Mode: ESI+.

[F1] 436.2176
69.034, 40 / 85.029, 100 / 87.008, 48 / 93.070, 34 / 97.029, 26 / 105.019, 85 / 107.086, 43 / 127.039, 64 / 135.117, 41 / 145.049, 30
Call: Likely formula C19H30O10 ([M+NH4]+, ion C19H34NO10+). Estimated probability 0.96. CE 27.5.
Peak formulas, by exact mass: m/z 69.034 C4H5O+; m/z 85.029 C4H5O2+; m/z 87.008 C3H3O3+; m/z 93.070 C7H9+; m/z 97.029 C5H5O2+; m/z 105.019 C3H5O4+; m/z 107.086 C8H11+; m/z 127.039 C6H7O3+; m/z 135.117 C10H15+; m/z 145.049 C6H9O4+
Structure candidates for C19H30O10 [M+NH4]+, most likely first: CC(C)C1=C(OC2OC(COC(=O)CC(=O)O)C(O)C(O)C2O)CC(C)(O)CC1, p=15%; CC(C)C1=CC(OC2OC(COC(=O)CC(=O)O)C(O)C(O)C2O)C(C)(O)CC1, p=15%; other, p=70%

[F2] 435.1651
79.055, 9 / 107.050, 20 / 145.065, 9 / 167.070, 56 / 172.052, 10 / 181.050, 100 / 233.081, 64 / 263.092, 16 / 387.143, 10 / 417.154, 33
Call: Likely formula C22H26O9 ([M+H]+, ion C22H27O9+). Likely class: Furanoid lignans. Estimated probability 0.96. CE 27.5.
Peak formulas, by exact mass: m/z 79.055 C6H7+; m/z 107.050 C7H7O+; m/z 145.065 C10H9O+; m/z 167.070 C9H11O3+; m/z 181.050 C9H9O4+; m/z 233.081 C13H13O4+; m/z 263.092 C14H15O5+; m/z 387.143 C21H23O7+; m/z 417.154 C22H25O8+
Structure candidates for C22H26O9 [M+H]+, most likely first: Ciwujiatone, COc1cc(C(=O)C2COC(c3cc(OC)c(O)c(OC)c3)C2CO)cc(OC)c1O, p=45%; COc1cc(C2OCC3C2COC3(O)c2cc(OC)c(O)c(OC)c2)cc(OC)c1O (in silico), p=3%; other, p=52%

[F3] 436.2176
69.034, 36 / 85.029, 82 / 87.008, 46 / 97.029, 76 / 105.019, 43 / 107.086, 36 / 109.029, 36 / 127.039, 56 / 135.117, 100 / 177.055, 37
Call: Likely formula C19H30O10 ([M+NH4]+, ion C19H34NO10+). Estimated probability 0.95. CE 27.5.
Peak formulas, by exact mass: m/z 69.034 C4H5O+; m/z 85.029 C4H5O2+; m/z 87.008 C3H3O3+; m/z 97.029 C5H5O2+; m/z 105.019 C3H5O4+; m/z 107.086 C8H11+; m/z 109.029 C6H5O2+; m/z 127.039 C6H7O3+; m/z 135.117 C10H15+; m/z 177.055 C10H9O3+
Structure candidates for C19H30O10 [M+NH4]+, most likely first: CC(C)C1=CC(OC2OC(COC(=O)CC(=O)O)C(O)C(O)C2O)C(C)(O)CC1, p=10%; CC(C)C1=C(OC2OC(COC(=O)CC(=O)O)C(O)C(O)C2O)CC(C)(O)CC1, p=4%; other, p=86%

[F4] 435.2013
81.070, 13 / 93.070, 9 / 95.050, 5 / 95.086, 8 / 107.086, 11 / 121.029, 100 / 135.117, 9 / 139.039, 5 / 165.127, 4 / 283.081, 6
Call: Ion formula C23H31O8+; adduct and structure open. Estimated probability 0.98. CE 27.5.
Peak formulas, by exact mass: m/z 81.070 C6H9+; m/z 93.070 C7H9+; m/z 95.050 C6H7O+; m/z 95.086 C7H11+; m/z 107.086 C8H11+; m/z 121.029 C7H5O2+; m/z 135.117 C10H15+; m/z 139.039 C7H7O3+; m/z 165.127 C11H17O+; m/z 283.081 C13H15O7+

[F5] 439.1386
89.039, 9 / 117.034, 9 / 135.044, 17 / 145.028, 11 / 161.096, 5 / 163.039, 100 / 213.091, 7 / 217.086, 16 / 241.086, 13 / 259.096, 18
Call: Best ion formula, uncertain: C24H23O8+. Estimated probability 0.84. CE 27.5.
Peak formulas, by exact mass: m/z 89.039 C7H5+; m/z 117.034 C8H5O+; m/z 135.044 C8H7O2+; m/z 145.028 C9H5O2+; m/z 161.096 C11H13O+; m/z 163.039 C9H7O3+; m/z 213.091 C14H13O2+; m/z 217.086 C13H13O3+; m/z 241.086 C15H13O3+; m/z 259.096 C15H15O4+

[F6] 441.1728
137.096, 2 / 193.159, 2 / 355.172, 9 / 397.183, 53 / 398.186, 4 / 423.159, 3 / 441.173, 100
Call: Likely formula C19H30O10 ([M+Na]+, ion C19H30NaO10+). Estimated probability 0.94. CE 27.5.
Peak formulas, by exact mass: m/z 137.096 C9H13O+; m/z 193.159 C13H21O+; m/z 355.172 C16H28NaO7+; m/z 397.183 C18H30NaO8+; m/z 441.173 precursor

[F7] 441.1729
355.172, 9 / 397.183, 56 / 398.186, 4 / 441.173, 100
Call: Likely formula C19H30O10 ([M+Na]+, ion C19H30NaO10+). Estimated probability 0.96. CE 27.5.
Peak formulas, by exact mass: m/z 355.172 C16H28NaO7+; m/z 397.183 C18H30NaO8+; m/z 441.173 precursor

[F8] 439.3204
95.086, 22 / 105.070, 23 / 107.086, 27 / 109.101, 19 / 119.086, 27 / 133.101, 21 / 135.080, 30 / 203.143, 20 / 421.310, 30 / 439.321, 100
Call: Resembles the [M+H-H2O]+ spectrum of enoxolone (CC1(C(=O)O)CCC2(C)CCC3(C)C(=CC(=O)C4C5(C)CCC(O)C(C)(C)C5CCC43C)C2C1, m/z 453.3363); the precursor differs by -CH2. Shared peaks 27, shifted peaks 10. That gives C29H43O3+. The scaffold is a hypothesis. CE 27.5.
Peak formulas, by exact mass: m/z 95.086 C7H11+; m/z 105.070 C8H9+; m/z 107.086 C8H11+; m/z 109.101 C8H13+; m/z 119.086 C9H11+; m/z 133.101 C10H13+; m/z 135.080 C9H11O+; m/z 203.143 C14H19O+; m/z 421.310 C29H41O2+; m/z 439.321 precursor

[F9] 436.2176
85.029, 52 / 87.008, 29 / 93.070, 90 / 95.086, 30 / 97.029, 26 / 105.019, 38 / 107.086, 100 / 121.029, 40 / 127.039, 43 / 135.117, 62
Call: Likely formula C19H30O10 ([M+NH4]+, ion C19H34NO10+). Estimated probability 0.95. CE 27.5.
Peak formulas, by exact mass: m/z 85.029 C4H5O2+; m/z 87.008 C3H3O3+; m/z 93.070 C7H9+; m/z 95.086 C7H11+; m/z 97.029 C5H5O2+; m/z 105.019 C3H5O4+; m/z 107.086 C8H11+; m/z 121.029 C7H5O2+; m/z 127.039 C6H7O3+; m/z 135.117 C10H15+
Structure candidates for C19H30O10 [M+NH4]+, most likely first: CC(C)C1=CC(OC2OC(COC(=O)CC(=O)O)C(O)C(O)C2O)C(C)(O)CC1, p=10%; CC(C)C1=C(OC2OC(COC(=O)CC(=O)O)C(O)C(O)C2O)CC(C)(O)CC1, p=4%; other, p=86%

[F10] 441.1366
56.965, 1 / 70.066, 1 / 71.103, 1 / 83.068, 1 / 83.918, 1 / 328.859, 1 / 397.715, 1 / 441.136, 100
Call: No confident match or formula. CE 27.5.

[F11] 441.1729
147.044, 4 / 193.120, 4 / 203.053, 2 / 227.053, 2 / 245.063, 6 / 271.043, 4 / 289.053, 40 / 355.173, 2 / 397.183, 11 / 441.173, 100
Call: Likely formula C19H30O10 ([M+Na]+, ion C19H30NaO10+). Estimated probability 0.95. CE 27.5.
Peak formulas, by exact mass: m/z 147.044 C9H7O2+; m/z 193.120 C10H18NaO2+; m/z 203.053 C6H12NaO6+; m/z 227.053 C8H12NaO6+; m/z 245.063 C8H14NaO7+; m/z 271.043 C9H12NaO8+; m/z 289.053 C9H14NaO9+; m/z 355.173 C16H28NaO7+; m/z 397.183 C18H30NaO8+; m/z 441.173 precursor
Structure candidates for C19H30O10 [M+Na]+, most likely first: CC(C)C1=CC(OC2OC(COC(=O)CC(=O)O)C(O)C(O)C2O)C(C)(O)CC1, p=17%; C=CC(C)(O)CCC=C(C)COC1OC(COC(=O)CC(=O)O)C(O)C(O)C1O (in silico), p=5%; other, p=78%

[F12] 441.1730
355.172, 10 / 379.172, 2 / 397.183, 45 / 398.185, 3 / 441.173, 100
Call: Likely formula C19H30O10 ([M+Na]+, ion C19H30NaO10+). Estimated probability 0.98. CE 27.5.
Peak formulas, by exact mass: m/z 355.172 C16H28NaO7+; m/z 379.172 C18H28NaO7+; m/z 397.183 C18H30NaO8+; m/z 441.173 precursor
